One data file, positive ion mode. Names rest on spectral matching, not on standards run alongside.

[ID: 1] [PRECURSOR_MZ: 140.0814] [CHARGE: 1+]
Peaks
51.0089 | 83
55.0301 | 79
57.9344 | 486
81.0443 | 941 "C4H5N2+ loss of C2H5NO"
83.0167 | 75
95.0599 | 431 "C5H7N2+ loss of CH3NO"
116.9713 | 439
123.0547 | 1000 "C6H7N2O+ loss of NH3"
124.1382 | 76
Ion C6H10N3O+, likely [M+H]+ of C6H9N3O; structure open. Confidence 0.97. Eluted at 8.1 min. Collision energy 35.
Chance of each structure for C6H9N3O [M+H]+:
  3-(1H-imidazol-5-yl)propanamide, NC(=O)CCc1cnc[nH]1 0.10
  other 0.90

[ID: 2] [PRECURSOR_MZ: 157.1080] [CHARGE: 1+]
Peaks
56.0491 | 44 "C3H6N+ loss of C3H7N3O"
69.0444 | 52 "C3H5N2+ loss of C3H8N2O"
74.9306 | 100
98.0708 | 1000 "C4H8N3+ loss of C2H5NO"
140.0812 | 143 "C6H10N3O+ loss of NH3"
157.1077 | 393 "precursor"
Ion formula C6H13N4O+; adduct and structure open. Confidence 0.99. Eluted at 8.0 min. Collision energy 35.
Chance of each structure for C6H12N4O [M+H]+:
  3-(4,5-dihydro-1H-imidazol-2-ylamino)propanamide, NC(=O)CCNC1=NCCN1 0.15
  NC(=O)CC1CCN=C(N)N1 (in silico) 0.04
  NC(=O)CCN1CCN=C1N (in silico) 0.04
  other 0.77

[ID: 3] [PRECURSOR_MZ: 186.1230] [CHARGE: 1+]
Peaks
70.0647 | 1000 "C4H8N+ loss of C4H8N2O2"
141.1016 | 138 "C7H13N2O+ loss of CH3NO"
Ion formula C8H16N3O2+; adduct and structure open. Confidence 1.00. Eluted at 8.3 min. Collision energy 35.

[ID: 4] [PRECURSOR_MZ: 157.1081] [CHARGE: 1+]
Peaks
51.0579 | 80
56.0492 | 79 "C3H6N+ loss of C3H7N3O"
78.9093 | 80
98.0708 | 1000 "C4H8N3+ loss of C2H5NO"
109.0528 | 85
124.9972 | 102
140.0814 | 127 "C6H10N3O+ loss of NH3"
157.1078 | 333 "precursor"
Ion formula C6H13N4O+; adduct and structure open. Confidence 0.99. Eluted at 8.0 min. Collision energy 35.
Chance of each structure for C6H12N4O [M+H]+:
  3-(4,5-dihydro-1H-imidazol-2-ylamino)propanamide, NC(=O)CCNC1=NCCN1 0.15
  NC(=O)CC1CCN=C(N)N1 (in silico) 0.04
  NC(=O)CCN1CCN=C1N (in silico) 0.04
  other 0.77

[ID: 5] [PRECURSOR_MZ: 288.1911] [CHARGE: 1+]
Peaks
64.9391 | 88
72.0804 | 1000 "C4H10N+"
86.0961 | 229 "C5H12N+"
132.1010 | 134 "C6H14NO2+ loss of C7H12N2O2"
137.1135 | 82
143.1175 | 116 "C7H15N2O+ loss of C6H11NO3"
157.0115 | 81
157.0960 | 102 "C7H13N2O2+ loss of C6H13NO2"
158.1445 | 79
167.9686 | 86
189.1229 | 253 "C8H17N2O3+ loss of C5H9NO"
209.2173 | 107
219.0617 | 103
Ion C13H26N3O4+, likely [M+H]+ of C13H25N3O4; structure open. Confidence 0.95. Eluted at 7.9 min. Collision energy 35.
Chance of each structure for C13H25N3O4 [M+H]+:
  Val-Gly-Ile, CCC(C)C(NC(=O)CNC(=O)C(N)C(C)C)C(=O)O 0.36
  Val-Gly-Leu, CC(C)CC(NC(=O)CNC(=O)C(N)C(C)C)C(=O)O 0.09
  other 0.55

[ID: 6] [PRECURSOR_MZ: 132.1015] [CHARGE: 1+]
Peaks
58.0648 | 846 "C3H8N+ loss of C3H6O2"
59.0726 | 534
59.0743 | 72
69.0695 | 134 "C5H9+ loss of CH5NO2"
72.0804 | 44 "C4H10N+ loss of C2H4O2"
86.0960 | 848 "C5H12N+ loss of CH2O2"
115.0941 | 90
117.0356 | 35
132.1013 | 1000 "precursor"
Ion C6H14NO2+, likely [M+H]+ of C6H13NO2; structure open. Confidence 0.89. Eluted at 8.3 min. Collision energy 35.
Chance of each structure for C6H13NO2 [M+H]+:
  Alanine betaine, CC(C(=O)[O-])[N+](C)(C)C 0.24
  Leucine, CC(C)CC(N)C(=O)O 0.06
  Isoleucine, CCC(C)C(N)C(=O)O 0.06
  other 0.64

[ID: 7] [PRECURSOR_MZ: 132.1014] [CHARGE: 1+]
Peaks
51.9270 | 70
58.0648 | 122 "C3H8N+ loss of C3H6O2"
59.0553 | 67
86.0960 | 1000 "C5H12N+ loss of CH2O2"
91.0236 | 67
112.8903 | 71
132.1014 | 157 "precursor"
Ion formula C6H14NO2+; adduct and structure open. Class: Carboxylic acids and derivatives. Confidence 0.99. Eluted at 8.3 min. Collision energy 35.
Chance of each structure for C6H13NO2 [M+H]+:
  tert-leucine, CC(C)(C)C(N)C(=O)O 0.11
  other 0.89

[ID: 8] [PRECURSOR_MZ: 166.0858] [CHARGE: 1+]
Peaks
93.0694 | 50 "C7H9+ loss of C2H3NO2"
103.0537 | 262 "C8H7+ loss of CH5NO2"
120.0802 | 1000 "C8H10N+ loss of CH2O2"
[M+H]+ of Phenylalanine (C9H11NO2); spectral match. NC(Cc1ccccc1)C(=O)O. (Organic acids and derivatives / Carboxylic acids and derivatives). Eluted at 8.2 min. Collision energy 35.

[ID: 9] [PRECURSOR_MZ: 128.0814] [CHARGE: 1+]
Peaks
54.9698 | 74
55.0539 | 99 "C4H7+ loss of CH3N3O"
61.0928 | 78
82.0648 | 94
83.0600 | 118 "C4H7N2+ loss of CH3NO"
86.0596 | 1000 "C4H8NO+ loss of CH2N2"
111.0548 | 120 "C5H7N2O+ loss of NH3"
128.0813 | 401 "precursor"
Ion formula C5H10N3O+; adduct and structure open. Confidence 1.00. Eluted at 8.2 min. Collision energy 35.

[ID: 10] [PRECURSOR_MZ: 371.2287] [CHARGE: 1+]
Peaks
70.0647 | 1000 "C4H8N+"
72.0803 | 129 "C4H10N+"
74.0013 | 119
125.0181 | 159
127.0859 | 381 "C6H11N2O+"
150.1132 | 124
153.0959 | 136
155.0804 | 153 "C7H11N2O2+"
169.1328 | 166 "C9H17N2O+"
192.1849 | 131
199.8179 | 123
215.1382 | 695 "C10H19N2O3+ loss of C7H12N2O2"
272.1588 | 189 "C12H22N3O4+ loss of C5H9NO"
Ion C17H31N4O5+, likely [M+H]+ of C17H30N4O5; structure open. Confidence 0.90. Eluted at 8.2 min. Collision energy 35.
Chance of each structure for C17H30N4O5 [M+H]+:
  CC(C)C(NC(=O)C1CCCN1C(=O)C(NC(=O)CN)C(C)C)C(=O)O (in silico) 0.21
  other 0.79

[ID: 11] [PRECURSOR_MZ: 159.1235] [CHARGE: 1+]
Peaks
57.0696 | 234 "C4H9+ loss of C2H6N4O"
99.0912 | 42 "C5H11N2+ loss of CH4N2O"
100.0752 | 1000 "C5H10NO+ loss of CH5N3"
159.1234 | 167 "precursor"
Ion C6H15N4O+, likely [M+H]+ of C6H14N4O; structure open. Confidence 0.99. Eluted at 7.9 min. Collision energy 35.

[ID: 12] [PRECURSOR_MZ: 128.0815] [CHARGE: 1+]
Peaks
69.0332 | 128 "C4H5O+ loss of CH5N3"
86.0596 | 1000 "C4H8NO+ loss of CH2N2"
111.0548 | 104 "C5H7N2O+ loss of NH3"
128.0813 | 354 "precursor"
Ion formula C5H10N3O+; adduct and structure open. Confidence 1.00. Eluted at 8.1 min. Collision energy 35.

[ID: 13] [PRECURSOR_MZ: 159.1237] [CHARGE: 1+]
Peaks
57.0696 | 229 "C4H9+ loss of C2H6N4O"
60.0553 | 58
70.0647 | 83 "C4H8N+ loss of C2H7N3O"
99.0912 | 58 "C5H11N2+ loss of CH4N2O"
100.0752 | 1000 "C5H10NO+ loss of CH5N3"
159.1234 | 143 "precursor"
Ion C6H15N4O+, likely [M+H]+ of C6H14N4O; structure open. Confidence 0.99. Eluted at 8.0 min. Collision energy 35.

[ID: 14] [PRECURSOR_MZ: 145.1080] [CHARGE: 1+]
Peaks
60.0553 | 57
62.9287 | 110
85.0756 | 56 "C4H9N2+ loss of CH4N2O"
86.0596 | 1000 "C4H8NO+ loss of CH5N3"
121.9656 | 92
128.0813 | 63 "C5H10N3O+ loss of NH3"
Ion formula C5H13N4O+; adduct and structure open. Class: Carboxylic acids and derivatives. Confidence 1.00. Eluted at 8.1 min. Collision energy 35.

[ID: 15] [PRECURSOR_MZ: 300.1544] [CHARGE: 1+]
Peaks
70.0647 | 1000 "C4H8N+"
86.0595 | 662 "C4H8NO+"
89.0593 | 490 "C4H9O2+"
133.0855 | 281 "C6H13O3+ loss of C7H9N3O2"
203.1019 | 874 "C8H15N2O4+ loss of C5H7NO"
283.1737 | 213
300.1542 | 309 "precursor"
Ion C13H22N3O5+, likely [M+H]+ of C13H21N3O5; structure open. Confidence 0.99. Eluted at 7.9 min. Collision energy 35.

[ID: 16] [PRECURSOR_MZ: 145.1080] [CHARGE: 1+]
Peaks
60.0553 | 115
86.0596 | 1000 "C4H8NO+ loss of CH5N3"
128.0813 | 100 "C5H10N3O+ loss of NH3"
145.1079 | 65 "precursor"
Ion formula C5H13N4O+; adduct and structure open. Confidence 1.00. Eluted at 8.2 min. Collision energy 35.

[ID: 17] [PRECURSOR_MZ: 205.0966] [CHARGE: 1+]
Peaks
70.0456 | 166
102.0356 | 171
118.0646 | 799 "C8H8N+ loss of C3H5NO2"
142.0800 | 153
143.0718 | 165 "C10H9N+•"
144.0802 | 358 "C10H10N+ loss of CH3NO2"
146.0594 | 1000 "C9H8NO+ loss of C2H5NO"
170.0595 | 171 "C11H8NO+ loss of H2O + NH3"
187.0569 | 158
188.0697 | 747 "C11H10NO2+ loss of NH3"
191.8834 | 176
[M+H]+ of C11H12N2O2. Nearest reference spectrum Tryptophan, NC(Cc1c[nH]c2ccccc12)C(=O)O; the fit is partial, so an isomer is as likely. Belongs to Organoheterocyclic compounds / Indoles and derivatives. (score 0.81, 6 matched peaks). Eluted at 8.2 min. Collision energy 35.

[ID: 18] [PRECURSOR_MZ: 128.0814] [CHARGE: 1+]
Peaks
69.0331 | 167 "C4H5O+ loss of CH5N3"
86.0596 | 1000 "C4H8NO+ loss of CH2N2"
107.1045 | 48
111.0548 | 108 "C5H7N2O+ loss of NH3"
128.0813 | 440 "precursor"
Ion formula C5H10N3O+; adduct and structure open. Confidence 1.00. Eluted at 8.1 min. Collision energy 35.

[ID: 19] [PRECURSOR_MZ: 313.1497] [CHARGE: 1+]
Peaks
70.0648 | 1000 "C4H8N+"
155.0808 | 57 "C7H11N2O2+ loss of C6H10N2O3"
183.0757 | 236 "C8H11N2O3+ loss of C5H10N2O2"
228.1330 | 40 "C10H18N3O3+ loss of C3H3NO2"
Ion C13H21N4O5+, likely [M+H]+ of C13H20N4O5; structure open. Confidence 0.86. Eluted at 7.9 min. Collision energy 35.

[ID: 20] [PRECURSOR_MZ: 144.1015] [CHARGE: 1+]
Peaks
58.0648 | 93 "C3H8N+ loss of C4H6O2"
59.0682 | 48
62.9287 | 264
85.0756 | 129
85.0837 | 71
86.0596 | 1000 "C4H8NO+ loss of C3H6O"
103.0860 | 60
121.9656 | 199
Ion formula C7H14NO2+; adduct and structure open. Confidence 0.99. Eluted at 8.3 min. Collision energy 35.

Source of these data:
Organism: Homo sapiens
MS platform: Obitrap ID-X Tribrid
Sample metadata: material: tibial bone; method: HILIC, positive ESI, metabolomics; clinical group: deceased body donor; decomposition stage: Skeletonised; time: 790 days post-mortem
Data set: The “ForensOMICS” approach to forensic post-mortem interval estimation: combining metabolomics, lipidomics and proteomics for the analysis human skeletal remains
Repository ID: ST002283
